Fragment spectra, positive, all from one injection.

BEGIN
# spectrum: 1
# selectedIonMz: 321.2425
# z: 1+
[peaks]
mass 321.2424, int 1.00, ann C20H33O3+ precursor
mass 123.0807, int 0.59, ann C8H11O+ loss of C12H22O2
mass 179.1431, int 0.49, ann C12H19O+ loss of C8H14O2
mass 265.1799, int 0.16
mass 109.0652, int 0.15, ann C7H9O+
mass 95.0861, int 0.12, ann C7H11+
mass 81.0706, int 0.11, ann C6H9+
mass 55.0551, int 0.08, ann C4H7+
mass 69.0707, int 0.07, ann C5H9+
mass 93.0705, int 0.06, ann C7H9+
END
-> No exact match. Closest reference: FA 18:2;O ([M+H-H2O]+ 279.2319), shifted by +42.0106 (+C2H2O). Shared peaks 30, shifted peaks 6. Ion formula C20H33O3+. Treat the relationship as a lead only. CE 27.5.

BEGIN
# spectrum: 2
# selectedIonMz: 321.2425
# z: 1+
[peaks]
mass 95.0861, int 1.00, ann C7H11+
mass 81.0706, int 0.97, ann C6H9+
mass 93.0705, int 0.82, ann C7H9+
mass 121.1015, int 0.62, ann C9H13+
mass 69.0708, int 0.54, ann C5H9+
mass 321.2427, int 0.52, ann C20H33O3+ precursor
mass 123.1171, int 0.51, ann C9H15+ loss of C11H18O3
mass 107.0859, int 0.43, ann C8H11+
mass 109.1016, int 0.41, ann C8H13+
mass 67.0551, int 0.40, ann C5H7+
END
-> Ion formula C20H33O3+; adduct and structure open. CE 27.5.

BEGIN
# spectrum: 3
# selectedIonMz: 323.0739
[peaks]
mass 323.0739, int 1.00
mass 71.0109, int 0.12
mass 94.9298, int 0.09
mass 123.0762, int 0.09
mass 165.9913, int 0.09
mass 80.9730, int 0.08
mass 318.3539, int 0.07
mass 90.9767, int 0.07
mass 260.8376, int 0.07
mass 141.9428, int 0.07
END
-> Unassigned. CE 27.5.

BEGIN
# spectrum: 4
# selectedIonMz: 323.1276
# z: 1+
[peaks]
mass 323.1278, int 1.00, ann C20H19O4+ precursor
mass 161.0598, int 0.92, ann C10H9O2+ loss of C10H10O2
mass 291.1015, int 0.87
mass 164.0707, int 0.59
mass 231.0806, int 0.57, ann C17H11O+ loss of C3H8O3
mass 137.0598, int 0.48, ann C8H9O2+ loss of C12H10O2
mass 182.0812, int 0.40
mass 259.0754, int 0.39, ann C18H11O2+ loss of C2H8O2
mass 136.0757, int 0.39
mass 203.0855, int 0.34, ann C16H11+ loss of C4H8O4
END
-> Ion formula C20H19O4+; adduct and structure open. CE 27.5.

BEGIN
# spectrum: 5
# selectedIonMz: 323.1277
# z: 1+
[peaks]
mass 291.1016, int 1.00, ann C19H15O3+ loss of CH4O
mass 161.0599, int 0.75, ann C10H9O2+ loss of C10H10O2
mass 323.1278, int 0.72, ann C20H19O4+ precursor
mass 231.0806, int 0.52, ann C17H11O+ loss of C3H8O3
mass 259.0757, int 0.42, ann C18H11O2+ loss of C2H8O2
mass 203.0856, int 0.33, ann C16H11+ loss of C4H8O4
mass 137.0598, int 0.29, ann C8H9O2+ loss of C12H10O2
mass 260.0833, int 0.27, ann C18H12O2+•
mass 248.0834, int 0.26, ann C17H12O2+•
mass 202.0779, int 0.23, ann C16H10+•
END
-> Ion formula C20H19O4+; adduct and structure open. CE 27.5.

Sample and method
Species named by the depositors: Bletilla striata
MS platform: Q Exactive
Data set: Reference metabolome of Bletilla striata, several tissues, redundant spectra removed
